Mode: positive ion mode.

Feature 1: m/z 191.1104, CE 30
55.0547 (48, C4H7+), 57.0339 (29, C3H5O+), 57.0702 (16), 59.0495 (49, C3H7O+), 65.0058 (104, CH5OS+), 67.0545 (553, C5H7+), 71.0492 (13), 81.0701 (67, C6H9+), 83.0857 (71, C6H11+), 85.0650 (25, C5H9O+), 107.0857 (7), 109.1013 (493, C8H13+), 146.0603 (14), 191.1102 (999, C9H19O2S+ (precursor))
-> The ion is C9H19O2S+. Confidence 0.99. RT 71 s.

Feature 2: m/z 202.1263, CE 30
55.0545 (12), 56.0497 (9), 58.0654 (21), 65.0058 (89), 67.0544 (18), 69.0699 (13), 70.0651 (13), 72.0808 (17), 79.0543 (54, C6H7+), 81.0700 (34, C6H9+), 82.0653 (59, C5H8N+ from *CCCCC#N), 84.0807 (9), 93.0700 (169, C7H9+), 95.0857 (47, C7H11+), 96.0809 (68, C6H10N+ from *CCCCCC#N), 97.1013 (12), 110.0965 (12), 121.1013 (70, C9H13+), 138.1279 (380, C9H16N+ from *CCCCCCCCC#N), 202.1262 (999, C10H20NOS+ (precursor))
-> [M+H]+ of 9-methanesulfinylnonanenitrile (C10H19NOS); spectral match. CS(=O)CCCCCCCCC#N. Class: Organosulfur compounds / Sulfoxides. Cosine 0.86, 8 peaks. RT 71 s.

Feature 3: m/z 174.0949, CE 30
54.0343 (7), 55.0546 (9), 61.0110 (11), 65.0058 (118, CH5OS+), 67.0544 (64, C5H7+), 68.0496 (10), 69.0701 (125, C5H9+), 81.0701 (61, C6H9+), 82.0653 (9), 83.0856 (74, C6H11+), 84.0446 (8), 91.0544 (14), 93.0701 (155, C7H9+), 109.0647 (11), 109.1013 (7), 110.0966 (624, C7H12N+), 111.0802 (7), 128.1073 (13), 132.0806 (7), 139.0757 (32), 156.1023 (33), 174.0949 (999, C8H16NOS+ (precursor))
-> The ion is C8H16NOS+. Confidence 1.00. RT 72 s.

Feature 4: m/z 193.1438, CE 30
57.0339 (55, C3H5O+), 59.0495 (999, C3H7O+), 117.0911 (53, C6H13O2+)
-> Ion C9H21O4+, likely [M+H]+ of C9H20O4; structure open. Class: Organooxygen compounds. Confidence 0.98. RT 72 s.
Ranked candidates for C9H20O4 [M+H]+: 3-[3-(3-hydroxypropoxy)propoxy]propan-1-ol, OCCCOCCCOCCCO 0.15; 2-[2-(2-hydroxypropoxy)propoxy]propan-1-ol, CC(O)COC(C)COC(C)CO 0.07; none of these 0.78

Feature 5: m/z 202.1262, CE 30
55.0547 (13), 56.0499 (12), 58.0655 (15), 65.0059 (88), 67.0544 (14), 70.0652 (15), 72.0809 (12), 79.0545 (44, C6H7+), 81.0699 (42, C6H9+), 82.0653 (64, C5H8N+ from *CCCCC#N), 83.0856 (6), 93.0700 (167, C7H9+), 95.0856 (43, C7H11+), 96.0809 (56, C6H10N+ from *CCCCCC#N), 97.1012 (18), 110.0967 (10), 121.1014 (72, C9H13+), 138.1279 (391, C9H16N+ from *CCCCCCCCC#N), 202.1263 (999, C10H20NOS+ (precursor))
-> [M+H]+ of 9-methanesulfinylnonanenitrile (C10H19NOS); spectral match. CS(=O)CCCCCCCCC#N. Compound class: Sulfoxides. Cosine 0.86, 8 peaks. RT 75 s.

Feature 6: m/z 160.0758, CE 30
55.0545 (7), 61.0109 (16), 65.0058 (27), 67.0544 (36, C5H7+), 69.0700 (40), 70.0654 (8), 79.0543 (17, C6H7+), 95.0491 (25, C6H7O+), 96.0808 (122), 115.0579 (20), 117.0574 (68, C8H7N+•), 118.0654 (10, C8H8N+), 128.0495 (32, C9H6N+), 129.0572 (12), 130.0652 (144, C9H8N+), 132.0809 (188, C9H10N+), 142.9960 (11), 145.0523 (157, C9H7NO+•), 146.0603 (15, C9H8NO+), 148.0757 (76), 158.0715 (77), 160.0760 (999)
-> The ion is C10H10NO+. Class: Indoles and derivatives. Confidence 1.00. RT 75 s.

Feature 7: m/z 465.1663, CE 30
117.0571 (20), 128.0493 (21), 130.0654 (27), 143.0732 (18), 145.0525 (93), 146.0607 (13), 160.0759 (999, C10H10NO+), 172.0758 (17), 289.1339 (15), 318.0976 (58, C16H16NO6+), 348.1103 (12)
-> Best ion formula, uncertain: C25H25N2O7+. Confidence 0.66. RT 76 s.

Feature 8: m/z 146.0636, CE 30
55.0545 (829, C4H7+), 61.0109 (420, C2H5S+), 82.0649 (243, C5H8N+), 87.0264 (343, C4H7S+), 98.0598 (195, C5H8NO+), 101.0421 (789, C5H9S+), 131.8392 (202), 146.0633 (999, C6H12NOS+ (precursor))
-> The ion is C6H12NOS+. Confidence 1.00. RT 76 s.

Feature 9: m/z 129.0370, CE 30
53.0390 (46, C4H5+), 55.0547 (60, C4H7+), 58.9952 (10), 61.0110 (999, C2H5S+), 81.0337 (97, C5H5O+), 87.0267 (69, C4H7S+), 101.0422 (76, C5H9S+), 129.0370 (55, C6H9OS+ (precursor))
-> The ion is C6H9OS+. Confidence 0.99. RT 76 s.

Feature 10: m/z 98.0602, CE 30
53.0390 (64, C4H5+), 55.0182 (58, C3H3O+), 55.0209 (9), 55.0546 (197, C4H7+), 56.0499 (7), 70.0653 (317, C4H8N+), 80.0497 (14, C5H6N+), 81.0337 (107, C5H5O+), 98.0602 (999, C5H8NO+ (precursor))
-> The ion is C5H8NO+. May be an in-source fragment. Confidence 1.00. RT 76 s.

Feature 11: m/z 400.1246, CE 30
175.0391 (55, C10H7O3+), 207.0655 (358, C11H11O4+), 208.0728 (25), 232.0371 (55), 233.0807 (38), 247.0603 (999, C13H11O5+), 249.0755 (20), 259.0604 (82, C14H11O5+), 265.0715 (14), 273.0765 (12), 275.0568 (34), 277.0709 (39), 293.0656 (17), 301.0717 (16), 305.0656 (159, C15H13O7+), 319.0825 (24), 323.0767 (71, C15H15O8+), 333.0604 (87, C16H13O8+), 347.0768 (21), 365.0870 (57, C17H17O9+), 383.0977 (267, C17H19O10+)
-> Ion C17H22NO10+, likely [M+NH4]+ of C17H18O10; structure open. Confidence 0.93. RT 77 s.

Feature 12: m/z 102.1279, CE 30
56.0498 (16), 58.0655 (74, C3H8N+), 60.0447 (18), 72.0809 (27, C4H10N+), 74.0966 (170, C4H12N+), 102.1279 (999, C6H16N+ (precursor))
-> Ion C6H16N+, likely [M+H]+ of C6H15N; structure open. Class: Organonitrogen compounds. Confidence 0.92. RT 77 s.
Ranked candidates for C6H15N [M+H]+: Triethylamine, CCN(CC)CC 0.45; none of these 0.55

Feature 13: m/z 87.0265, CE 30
53.0390 (389, C4H5+), 58.9953 (679, C2H3S+), 59.9667 (139), 70.9951 (151, C3H3S+), 71.0529 (26), 72.0030 (999), 85.0109 (272), 87.0265 (972, C4H7S+ (precursor))
-> The ion is C4H7S+. May be an in-source fragment. Confidence 0.99. RT 77 s.

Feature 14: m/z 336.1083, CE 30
132.0809 (17), 160.0758 (999, C10H10NO+), 336.1079 (68, C16H18NO7+ (precursor))
-> The ion is C16H18NO7+. Confidence 0.98. RT 77 s.

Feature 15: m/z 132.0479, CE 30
51.0198 (64), 61.0110 (999, C2H5S+), 62.0452 (56), 64.9440 (82), 68.0497 (60, C4H6N+), 117.0578 (104), 132.0448 (59)
-> The ion is C5H10NOS+. Confidence 1.00. RT 78 s.

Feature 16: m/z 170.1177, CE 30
55.0182 (54, C3H3O+), 55.0546 (316, C4H7+), 57.0702 (90, C4H9+), 67.0545 (223, C5H7+), 69.0336 (110, C4H5O+), 79.0544 (275, C6H7+), 81.0700 (102, C6H9+), 83.0856 (600, C6H11+), 86.0601 (116, C4H8NO+), 93.0700 (149, C7H9+), 97.1013 (999, C7H13+), 100.0759 (71, C5H10NO+), 100.1122 (103, C6H14N+), 107.0856 (799, C8H11+), 109.1015 (91, C8H13+), 124.1123 (386, C8H14N+), 125.0963 (965, C8H13O+), 135.0805 (423, C9H11O+), 142.1228 (416, C8H16NO+), 152.1074 (80, C9H14NO+), 153.0913 (230, C9H13O2+), 170.1176 (850, C9H16NO2+ (precursor))
-> The ion is C9H16NO2+. Confidence 1.00. RT 78 s.

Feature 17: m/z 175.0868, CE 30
130.0653 (999, C9H8N+), 158.0601 (67, C10H8NO+), 175.0879 (46, C10H11N2O+ (precursor))
-> Ion C10H11N2O+, likely [M+H]+ of C10H10N2O; structure open. Class: Indoles and derivatives. Confidence 0.99. RT 78 s.
Ranked candidates for C10H10N2O [M+H]+: indole-3-acetamide, NC(=O)Cc1c[nH]c2ccccc12 0.30; none of these 0.70

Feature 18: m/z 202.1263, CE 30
55.0546 (15), 56.0498 (6), 58.0654 (19), 65.0058 (91), 67.0544 (15), 69.0698 (6), 70.0651 (6), 72.0808 (14), 79.0544 (49, C6H7+), 81.0701 (37, C6H9+), 82.0653 (55, C5H8N+ from *CCCCC#N), 83.0854 (5), 84.0808 (5), 93.0700 (162, C7H9+), 95.0855 (41, C7H11+), 96.0809 (58, C6H10N+ from *CCCCCC#N), 97.1012 (13), 110.0963 (6), 121.1014 (82, C9H13+), 138.1279 (392, C9H16N+ from *CCCCCCCCC#N), 159.0921 (17), 202.1263 (999, C10H20NOS+ (precursor))
-> Putatively 9-methanesulfinylnonanenitrile (C10H19NOS, [M+H]+): CS(=O)CCCCCCCCC#N. (Sulfoxides). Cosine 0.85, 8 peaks. RT 78 s.

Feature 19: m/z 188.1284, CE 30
55.0545 (45, C4H7+), 56.0499 (14), 58.0653 (18), 65.0056 (46), 67.0543 (52, C5H7+), 79.0544 (138, C6H7+), 81.0699 (62, C6H9+), 82.0650 (38, C5H8N+), 83.0857 (102, C6H11+), 93.0700 (17, C7H9+), 97.1013 (167, C7H13+), 107.0857 (248, C8H11+), 124.1122 (360, C8H14N+), 125.0963 (269, C8H13O+), 125.1154 (39), 135.0806 (186, C9H11O+), 142.1228 (235, C8H16NO+), 152.1072 (71, C9H14NO+), 153.0912 (151, C9H13O2+), 160.0763 (15), 170.1177 (999, C9H16NO2+), 171.1016 (14, C9H15O3+)
-> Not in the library, but it fragments like Azelaic acid (O=C(O)CCCCCCCC(=O)O) offset by -0.9840 = +HN -O. Likely C9H17NO3, observed as [M+H]+. The link is tentative. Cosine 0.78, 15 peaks. RT 79 s.

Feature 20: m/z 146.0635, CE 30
55.0546 (729, C4H7+), 61.0110 (596, C2H5S+), 65.0058 (146, CH5OS+), 70.0653 (83, C4H8N+), 75.0261 (86, C3H7S+), 81.0337 (117, C5H5O+), 81.9434 (74), 82.0654 (448, C5H8N+), 87.0264 (448, C4H7S+), 94.0146 (73), 98.0600 (363, C5H8NO+), 101.0421 (535, C5H9S+), 129.0366 (105, C6H9OS+), 146.0633 (999, C6H12NOS+ (precursor))
-> The ion is C6H12NOS+. Class: Sulfoxides. Confidence 1.00. RT 80 s.

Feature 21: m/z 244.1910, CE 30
81.0700 (61, C6H9+), 83.0857 (51, C6H11+), 93.0700 (17), 95.0856 (53, C7H11+), 97.0649 (21), 97.1012 (31), 107.0853 (38), 111.0805 (24), 121.1010 (62, C9H13+), 124.1120 (17), 139.1118 (24), 163.1118 (18), 163.1483 (108, C12H19+), 173.1328 (29), 180.1750 (187, C12H22N+), 181.1596 (43, C12H21O+), 198.1858 (56, C12H24NO+), 208.1707 (24), 216.9805 (18), 226.1804 (999, C13H24NO2+), 227.1278 (21), 227.1645 (24)
-> Ion C13H26NO3+, likely [M+H]+ of C13H25NO3; structure open. Class: Fatty Acyls. Confidence 0.98. RT 80 s.
Ranked candidates for C13H25NO3 [M+H]+: 13-amino-13-oxotridecanoic acid, NC(=O)CCCCCCCCCCCC(=O)O (in silico) 0.21; none of these 0.79

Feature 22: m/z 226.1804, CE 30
55.0546 (51, C4H7+), 57.0702 (46, C4H9+), 67.0546 (61, C5H7+), 69.0700 (68, C5H9+), 81.0700 (149, C6H9+), 83.0857 (165, C6H11+), 93.0699 (63, C7H9+), 95.0857 (154, C7H11+), 97.0649 (48, C6H9O+), 97.1014 (113, C7H13+), 100.0760 (39, C5H10NO+), 107.0858 (96, C8H11+), 111.0805 (48, C7H11O+), 121.1013 (106, C9H13+), 124.1123 (56, C8H14N+), 163.1482 (228, C12H19+), 173.1326 (94), 180.1750 (482, C12H22N+), 181.1583 (98, C12H21O+), 198.1860 (122), 208.1706 (39), 226.1805 (999, C13H24NO2+ (precursor))
-> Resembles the [M+H-H2O]+ spectrum of FA 13:1;O2 (m/z 227.1642); the precursor differs by +HN -O. That gives C13H24NO2+. Suggests O replaced by NH (such as acid to amide). The formula is firmer than the structure. Co-elutes with scan 21, which gives this ion as a fragment: possibly formed in the source. RT 80 s.

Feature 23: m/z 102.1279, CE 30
56.0498 (17), 58.0655 (71, C3H8N+), 60.0447 (17), 72.0809 (26, C4H10N+), 74.0599 (5), 74.0965 (176, C4H12N+), 85.0282 (20), 102.1278 (999, C6H16N+ (precursor))
-> Ion C6H16N+, likely [M+H]+ of C6H15N; structure open. Class: Organonitrogen compounds. Confidence 0.91. RT 80 s.
Ranked candidates for C6H15N [M+H]+: Triethylamine, CCN(CC)CC 0.23; none of these 0.77

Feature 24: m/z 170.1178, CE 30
55.0546 (296, C4H7+), 57.0703 (136, C4H9+), 67.0544 (246, C5H7+), 69.0700 (178, C5H9+), 79.0543 (300, C6H7+), 81.0699 (142, C6H9+), 83.0856 (650, C6H11+), 86.0601 (148, C4H8NO+), 93.0700 (206, C7H9+), 97.1013 (995, C7H13+), 100.0758 (100, C5H10NO+), 100.1122 (129, C6H14N+), 107.0856 (827, C8H11+), 109.1013 (145, C8H13+), 124.1123 (446, C8H14N+), 125.0962 (999, C8H13O+), 135.0805 (414, C9H11O+), 135.1170 (112), 142.1229 (461, C8H16NO+), 153.0912 (245, C9H13O2+), 153.1274 (124), 170.1177 (878, C9H16NO2+ (precursor))
-> The ion is C9H16NO2+. Confidence 1.00. May be an in-source fragment of scan 19. RT 81 s.

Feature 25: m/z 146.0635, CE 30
55.0546 (511, C4H7+), 61.0110 (531, C2H5S+), 65.0058 (179, CH5OS+), 70.0651 (49, C4H8N+), 75.0263 (52, C3H7S+), 81.0339 (68, C5H5O+), 82.0653 (497, C5H8N+), 87.0264 (412, C4H7S+), 98.0602 (352, C5H8NO+), 101.0422 (466, C5H9S+), 129.0373 (78, C6H9OS+), 146.0625 (999, C6H12NOS+ (precursor))
-> The ion is C6H12NOS+. Class: Sulfoxides. Confidence 1.00. RT 83 s.

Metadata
Species: Arabidopsis thaliana
MS platform: Thermo Q Exactive HF hybrid Orbitrap
Sample: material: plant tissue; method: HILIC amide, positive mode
Title: Arabidopsis Nit1 knockout metabolomics
